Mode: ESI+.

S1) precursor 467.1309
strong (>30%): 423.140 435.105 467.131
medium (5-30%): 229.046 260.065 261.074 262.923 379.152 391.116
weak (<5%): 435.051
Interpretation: Likely formula C23H24O9 ([M+Na]+, ion C23H24NaO9+). Confidence 0.96. Retention 326 s.
Peak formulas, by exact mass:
- 467.131 = C23H24NaO9+ precursor
- 435.105 = C22H20NaO8+
- 391.116 = C21H20NaO6+
- 379.152 = C21H24NaO5+
- 261.074 = C12H14NaO5+
- 260.065 = C12H13NaO5+•

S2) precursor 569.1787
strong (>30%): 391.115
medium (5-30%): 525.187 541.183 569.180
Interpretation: Unknown. Retention 338 s.

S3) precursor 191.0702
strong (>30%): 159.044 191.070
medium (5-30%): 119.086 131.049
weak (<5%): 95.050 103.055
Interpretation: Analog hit: Sinapyl alcohol | COc1cc(C=CCO)cc(OC)c1O | [M+H-H2O]+ | delta -2.0157 | -H2. That gives C11H11O3+. The scaffold is a hypothesis. Retention 344 s.
Peak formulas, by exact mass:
- 191.070 = C11H11O3+ precursor
- 159.044 = C10H7O2+
- 131.049 = C9H7O+
- 119.086 = C9H11+
- 103.055 = C8H7+
- 95.050 = C6H7O+

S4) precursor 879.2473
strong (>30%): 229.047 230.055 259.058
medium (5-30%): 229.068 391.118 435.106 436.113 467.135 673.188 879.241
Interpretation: Unknown. Retention 358 s.

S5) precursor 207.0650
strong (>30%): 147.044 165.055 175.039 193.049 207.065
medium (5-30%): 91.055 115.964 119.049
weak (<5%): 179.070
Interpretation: The ion is C11H11O4+. Confidence 1.00. Retention 353 s.
Peak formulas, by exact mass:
- 207.065 = C11H11O4+ precursor
- 193.049 = C10H9O4+
- 179.070 = C10H11O3+
- 175.039 = C10H7O3+
- 165.055 = C9H9O3+
- 147.044 = C9H7O2+
- 119.049 = C8H7O+
- 91.055 = C7H7+

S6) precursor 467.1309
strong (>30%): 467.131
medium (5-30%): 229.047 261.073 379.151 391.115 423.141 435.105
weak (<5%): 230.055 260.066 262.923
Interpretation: Likely formula C23H24O9 ([M+Na]+, ion C23H24NaO9+). Confidence 0.96. Retention 321 s.
Peak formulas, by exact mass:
- 467.131 = C23H24NaO9+ precursor
- 435.105 = C22H20NaO8+
- 423.141 = C22H24NaO7+
- 391.115 = C21H20NaO6+
- 379.151 = C21H24NaO5+
- 261.073 = C12H14NaO5+
- 260.066 = C12H13NaO5+•
- 229.047 = C11H10NaO4+

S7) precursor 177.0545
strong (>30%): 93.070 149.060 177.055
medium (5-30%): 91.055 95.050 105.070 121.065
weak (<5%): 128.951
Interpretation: The ion is C10H9O3+. Class: Benzofurans. Possibly formed in the source. Confidence 1.00. Retention 335 s.
Peak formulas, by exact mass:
- 177.055 = C10H9O3+ precursor
- 149.060 = C9H9O2+
- 121.065 = C8H9O+
- 105.070 = C8H9+
- 95.050 = C6H7O+
- 93.070 = C7H9+
- 91.055 = C7H7+

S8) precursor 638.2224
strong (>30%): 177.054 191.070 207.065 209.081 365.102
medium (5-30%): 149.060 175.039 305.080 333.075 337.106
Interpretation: Likely formula C33H32O12 ([M+NH4]+, ion C33H36NO12+). Confidence 0.91. Retention 319 s.
Peak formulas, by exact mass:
- 365.102 = C21H17O6+
- 333.075 = C20H13O5+
- 305.080 = C19H13O4+
- 209.081 = C11H13O4+
- 207.065 = C11H11O4+
- 191.070 = C11H11O3+
- 177.054 = C10H9O3+
- 175.039 = C10H7O3+
- 149.060 = C9H9O2+

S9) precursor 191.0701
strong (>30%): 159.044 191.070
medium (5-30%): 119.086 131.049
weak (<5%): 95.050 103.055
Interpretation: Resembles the [M+H-H2O]+ spectrum of Sinapyl alcohol (COc1cc(C=CCO)cc(OC)c1O, m/z 193.0859); the precursor differs by -H2. Ion formula C11H11O3+. The formula is firmer than the structure. Retention 327 s.
Peak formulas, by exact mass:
- 191.070 = C11H11O3+ precursor
- 159.044 = C10H7O2+
- 131.049 = C9H7O+
- 119.086 = C9H11+
- 103.055 = C8H7+
- 95.050 = C6H7O+

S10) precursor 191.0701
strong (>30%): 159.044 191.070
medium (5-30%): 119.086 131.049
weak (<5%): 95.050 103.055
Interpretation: The ion is C11H11O3+. Confidence 1.00. Retention 339 s.
Peak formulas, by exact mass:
- 191.070 = C11H11O3+ precursor
- 159.044 = C10H7O2+
- 131.049 = C9H7O+
- 119.086 = C9H11+
- 103.055 = C8H7+
- 95.050 = C6H7O+

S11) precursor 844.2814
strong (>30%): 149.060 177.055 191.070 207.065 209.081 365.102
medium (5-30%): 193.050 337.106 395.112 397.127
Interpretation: Unassigned. Retention 338 s.

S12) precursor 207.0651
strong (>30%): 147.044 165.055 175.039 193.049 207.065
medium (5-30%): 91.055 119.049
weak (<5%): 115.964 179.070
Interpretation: The ion is C11H11O4+. Confidence 1.00. Retention 336 s.
Peak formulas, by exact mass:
- 207.065 = C11H11O4+ precursor
- 193.049 = C10H9O4+
- 179.070 = C10H11O3+
- 175.039 = C10H7O3+
- 165.055 = C9H9O3+
- 147.044 = C9H7O2+
- 119.049 = C8H7O+
- 91.055 = C7H7+

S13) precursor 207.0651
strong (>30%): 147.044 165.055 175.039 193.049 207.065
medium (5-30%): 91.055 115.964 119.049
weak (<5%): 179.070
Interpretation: The ion is C11H11O4+. Confidence 1.00. Retention 358 s.
Peak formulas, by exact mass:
- 207.065 = C11H11O4+ precursor
- 193.049 = C10H9O4+
- 179.070 = C10H11O3+
- 175.039 = C10H7O3+
- 165.055 = C9H9O3+
- 147.044 = C9H7O2+
- 119.049 = C8H7O+
- 91.055 = C7H7+

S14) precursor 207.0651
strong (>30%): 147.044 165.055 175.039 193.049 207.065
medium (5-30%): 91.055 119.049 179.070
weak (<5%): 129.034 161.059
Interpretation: The ion is C11H11O4+. Confidence 1.00. Retention 330 s.
Peak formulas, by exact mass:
- 207.065 = C11H11O4+ precursor
- 193.049 = C10H9O4+
- 179.070 = C10H11O3+
- 175.039 = C10H7O3+
- 165.055 = C9H9O3+
- 161.059 = C10H9O2+
- 147.044 = C9H7O2+
- 129.034 = C9H5O+
- 119.049 = C8H7O+
- 91.055 = C7H7+

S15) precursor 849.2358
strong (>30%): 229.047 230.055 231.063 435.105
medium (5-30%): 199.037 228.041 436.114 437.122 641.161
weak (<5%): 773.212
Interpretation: No annotation. Retention 333 s.

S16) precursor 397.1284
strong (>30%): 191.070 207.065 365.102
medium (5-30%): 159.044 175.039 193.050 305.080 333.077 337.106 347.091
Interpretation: The ion is C22H21O7+. Confidence 0.97. Retention 333 s.
Possible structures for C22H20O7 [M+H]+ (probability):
- Preussomerin YT2, COC1CCC23Oc4cccc5c4C(Oc4ccc(O)c1c42)(O3)C(OC)CC5=O 13%
- COC(=O)C1=COC2OC3C(=Cc4ccc(C)c(OC)c4)C(=O)OC34C=CC1C24 3%
- other 84%
Peak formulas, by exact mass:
- 365.102 = C21H17O6+
- 347.091 = C21H15O5+
- 333.077 = C20H13O5+
- 305.080 = C19H13O4+
- 207.065 = C11H11O4+
- 193.050 = C10H9O4+
- 191.070 = C11H11O3+
- 175.039 = C10H7O3+
- 159.044 = C10H7O2+

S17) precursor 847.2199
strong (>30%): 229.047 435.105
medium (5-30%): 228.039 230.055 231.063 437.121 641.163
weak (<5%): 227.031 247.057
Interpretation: Unknown. Retention 361 s.

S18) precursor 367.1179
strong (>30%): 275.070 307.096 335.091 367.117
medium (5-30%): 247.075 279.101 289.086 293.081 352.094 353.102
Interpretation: The ion is C21H19O6+. Confidence 0.99. Retention 331 s.
Peak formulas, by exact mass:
- 367.117 = C21H19O6+ precursor
- 353.102 = C20H17O6+
- 352.094 = C20H16O6+•
- 335.091 = C20H15O5+
- 307.096 = C19H15O4+
- 293.081 = C18H13O4+
- 289.086 = C19H13O3+
- 279.101 = C18H15O3+
- 275.070 = C18H11O3+
- 247.075 = C17H11O2+

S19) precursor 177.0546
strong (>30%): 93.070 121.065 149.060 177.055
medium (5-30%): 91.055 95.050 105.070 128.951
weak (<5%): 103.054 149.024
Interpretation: The ion is C10H9O3+. Confidence 1.00. Retention 353 s.
Peak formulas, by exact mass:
- 177.055 = C10H9O3+ precursor
- 149.060 = C9H9O2+
- 149.024 = C8H5O3+
- 121.065 = C8H9O+
- 105.070 = C8H9+
- 103.054 = C8H7+
- 95.050 = C6H7O+
- 93.070 = C7H9+
- 91.055 = C7H7+

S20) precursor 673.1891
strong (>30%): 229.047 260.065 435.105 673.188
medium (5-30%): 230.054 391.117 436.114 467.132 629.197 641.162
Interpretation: Likely formula C34H34O13 ([M+Na]+, ion C34H34NaO13+). Confidence 0.91. Retention 348 s.
Peak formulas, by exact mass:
- 673.188 = C34H34NaO13+ precursor
- 641.162 = C33H30NaO12+
- 467.132 = C23H24NaO9+
- 436.114 = C22H21NaO8+•
- 435.105 = C22H20NaO8+
- 260.065 = C12H13NaO5+•
- 230.054 = C11H11NaO4+•
- 229.047 = C11H10NaO4+

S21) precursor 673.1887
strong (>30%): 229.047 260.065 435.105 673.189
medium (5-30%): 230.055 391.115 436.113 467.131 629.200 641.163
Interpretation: Likely formula C34H34O13 ([M+Na]+, ion C34H34NaO13+). Class: Benzene and substituted derivatives. Confidence 0.93. Retention 343 s.
Peak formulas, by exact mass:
- 673.189 = C34H34NaO13+ precursor
- 641.163 = C33H30NaO12+
- 629.200 = C33H34NaO11+
- 467.131 = C23H24NaO9+
- 436.113 = C22H21NaO8+•
- 435.105 = C22H20NaO8+
- 391.115 = C21H20NaO6+
- 260.065 = C12H13NaO5+•
- 230.055 = C11H11NaO4+•
- 229.047 = C11H10NaO4+

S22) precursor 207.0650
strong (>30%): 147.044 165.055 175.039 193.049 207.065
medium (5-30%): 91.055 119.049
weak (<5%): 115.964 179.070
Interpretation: The ion is C11H11O4+. Confidence 1.00. Retention 324 s.
Peak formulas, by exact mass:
- 207.065 = C11H11O4+ precursor
- 193.049 = C10H9O4+
- 179.070 = C10H11O3+
- 175.039 = C10H7O3+
- 165.055 = C9H9O3+
- 147.044 = C9H7O2+
- 119.049 = C8H7O+
- 91.055 = C7H7+

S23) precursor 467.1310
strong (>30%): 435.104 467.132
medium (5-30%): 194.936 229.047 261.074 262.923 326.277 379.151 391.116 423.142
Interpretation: Likely formula C23H24O9 ([M+Na]+, ion C23H24NaO9+). Confidence 0.95. Retention 333 s.
Peak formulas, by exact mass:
- 467.132 = C23H24NaO9+ precursor
- 435.104 = C22H20NaO8+
- 423.142 = C22H24NaO7+
- 391.116 = C21H20NaO6+
- 379.151 = C21H24NaO5+
- 261.074 = C12H14NaO5+
- 229.047 = C11H10NaO4+

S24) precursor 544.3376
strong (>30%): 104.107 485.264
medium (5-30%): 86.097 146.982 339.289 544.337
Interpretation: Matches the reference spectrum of LPC 18:1: C26H52NO7P, ion [M+Na]+. Compound class: lysophosphatidylcholine. Retention 360 s.
Peak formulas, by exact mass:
- 544.337 = C26H52NNaO7P+ precursor
- 485.264 = C23H43NaO7P+
- 146.982 = C2H5NaO4P+
- 104.107 = C5H14NO+
- 86.097 = C5H12N+

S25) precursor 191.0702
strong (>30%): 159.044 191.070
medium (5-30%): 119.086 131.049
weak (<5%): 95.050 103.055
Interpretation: Level 3: related to the [M+H-H2O]+ ion of Sinapyl alcohol, COc1cc(C=CCO)cc(OC)c1O, with -H2 (-2.0157 Da). Ion formula C11H11O3+. Treat the relationship as a lead only. Retention 350 s.
Peak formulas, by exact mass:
- 191.070 = C11H11O3+ precursor
- 159.044 = C10H7O2+
- 131.049 = C9H7O+
- 119.086 = C9H11+
- 103.055 = C8H7+
- 95.050 = C6H7O+

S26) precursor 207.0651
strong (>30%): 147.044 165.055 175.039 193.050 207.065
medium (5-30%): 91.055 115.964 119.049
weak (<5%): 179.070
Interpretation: The ion is C11H11O4+. Confidence 1.00. Retention 347 s.
Peak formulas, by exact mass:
- 207.065 = C11H11O4+ precursor
- 193.050 = C10H9O4+
- 179.070 = C10H11O3+
- 175.039 = C10H7O3+
- 165.055 = C9H9O3+
- 147.044 = C9H7O2+
- 119.049 = C8H7O+
- 91.055 = C7H7+

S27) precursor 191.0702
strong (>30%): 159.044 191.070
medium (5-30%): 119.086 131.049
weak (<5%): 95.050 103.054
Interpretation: Level 3: related to the [M+H-H2O]+ ion of Sinapyl alcohol, COc1cc(C=CCO)cc(OC)c1O, with -H2 (-2.0157 Da). Ion formula C11H11O3+. Treat the relationship as a lead only. Retention 355 s.
Peak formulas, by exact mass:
- 191.070 = C11H11O3+ precursor
- 159.044 = C10H7O2+
- 131.049 = C9H7O+
- 119.086 = C9H11+
- 103.054 = C8H7+
- 95.050 = C6H7O+

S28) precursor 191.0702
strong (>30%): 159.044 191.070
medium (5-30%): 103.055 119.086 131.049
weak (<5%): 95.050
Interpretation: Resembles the [M+H-H2O]+ spectrum of Sinapyl alcohol (COc1cc(C=CCO)cc(OC)c1O, m/z 193.0859); the precursor differs by -H2. That gives C11H11O3+. Treat the relationship as a lead only. Retention 333 s.
Peak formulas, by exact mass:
- 191.070 = C11H11O3+ precursor
- 159.044 = C10H7O2+
- 131.049 = C9H7O+
- 119.086 = C9H11+
- 103.055 = C8H7+
- 95.050 = C6H7O+

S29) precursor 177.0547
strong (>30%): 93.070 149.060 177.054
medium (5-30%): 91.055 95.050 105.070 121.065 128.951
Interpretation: The ion is C10H9O3+. Confidence 1.00. Retention 348 s.
Peak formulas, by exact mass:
- 177.054 = C10H9O3+ precursor
- 149.060 = C9H9O2+
- 121.065 = C8H9O+
- 105.070 = C8H9+
- 95.050 = C6H7O+
- 93.070 = C7H9+
- 91.055 = C7H7+

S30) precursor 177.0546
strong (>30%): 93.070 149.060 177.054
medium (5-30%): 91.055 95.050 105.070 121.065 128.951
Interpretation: The ion is C10H9O3+. Class: Benzofurans. Confidence 1.00. Retention 359 s.
Peak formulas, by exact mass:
- 177.054 = C10H9O3+ precursor
- 149.060 = C9H9O2+
- 121.065 = C8H9O+
- 105.070 = C8H9+
- 95.050 = C6H7O+
- 93.070 = C7H9+
- 91.055 = C7H7+

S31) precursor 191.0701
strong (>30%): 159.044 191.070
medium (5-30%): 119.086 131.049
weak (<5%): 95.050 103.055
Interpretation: The ion is C11H11O3+. Confidence 1.00. Retention 322 s.
Peak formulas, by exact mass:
- 191.070 = C11H11O3+ precursor
- 159.044 = C10H7O2+
- 131.049 = C9H7O+
- 119.086 = C9H11+
- 103.055 = C8H7+
- 95.050 = C6H7O+

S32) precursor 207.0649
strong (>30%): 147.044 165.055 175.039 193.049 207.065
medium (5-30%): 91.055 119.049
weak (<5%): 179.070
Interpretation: The ion is C11H11O4+. Confidence 1.00. Retention 319 s.
Peak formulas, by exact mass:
- 207.065 = C11H11O4+ precursor
- 193.049 = C10H9O4+
- 179.070 = C10H11O3+
- 175.039 = C10H7O3+
- 165.055 = C9H9O3+
- 147.044 = C9H7O2+
- 119.049 = C8H7O+
- 91.055 = C7H7+

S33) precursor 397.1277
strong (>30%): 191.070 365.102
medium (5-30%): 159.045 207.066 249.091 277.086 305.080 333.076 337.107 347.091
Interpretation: The ion is C22H21O7+. Confidence 0.99. Retention 341 s.
Peak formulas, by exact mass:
- 365.102 = C21H17O6+
- 347.091 = C21H15O5+
- 337.107 = C20H17O5+
- 333.076 = C20H13O5+
- 305.080 = C19H13O4+
- 277.086 = C18H13O3+
- 249.091 = C17H13O2+
- 207.066 = C11H11O4+
- 191.070 = C11H11O3+
- 159.045 = C10H7O2+

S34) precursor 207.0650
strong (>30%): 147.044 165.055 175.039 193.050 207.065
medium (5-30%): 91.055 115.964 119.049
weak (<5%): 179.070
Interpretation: The ion is C11H11O4+. Confidence 1.00. Retention 341 s.
Peak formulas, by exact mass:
- 207.065 = C11H11O4+ precursor
- 193.050 = C10H9O4+
- 179.070 = C10H11O3+
- 175.039 = C10H7O3+
- 165.055 = C9H9O3+
- 147.044 = C9H7O2+
- 119.049 = C8H7O+
- 91.055 = C7H7+

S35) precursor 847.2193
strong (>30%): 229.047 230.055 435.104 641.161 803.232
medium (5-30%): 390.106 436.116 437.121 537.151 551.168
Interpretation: Unknown. Retention 355 s.

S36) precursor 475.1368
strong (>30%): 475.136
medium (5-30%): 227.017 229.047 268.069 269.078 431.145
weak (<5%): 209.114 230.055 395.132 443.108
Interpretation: No annotation. Retention 351 s.

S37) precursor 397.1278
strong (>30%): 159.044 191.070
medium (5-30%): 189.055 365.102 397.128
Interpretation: The ion is C22H21O7+. Possibly formed in the source. Confidence 0.99. Retention 321 s.
Peak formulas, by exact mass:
- 397.128 = C22H21O7+ precursor
- 365.102 = C21H17O6+
- 191.070 = C11H11O3+
- 189.055 = C11H9O3+
- 159.044 = C10H7O2+

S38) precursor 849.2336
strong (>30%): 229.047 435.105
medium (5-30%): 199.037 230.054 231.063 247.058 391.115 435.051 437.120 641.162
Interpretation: No confident match or formula. Retention 336 s.

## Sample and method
Source: Stachytarpheta cayennensis
Mass spectrometer: Q Exactive
Latitude and longitude as deposited: 21.64 N, 158.06 W
Extract: methanol-water (4:1)
Method: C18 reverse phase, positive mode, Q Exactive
Material: plant
Study: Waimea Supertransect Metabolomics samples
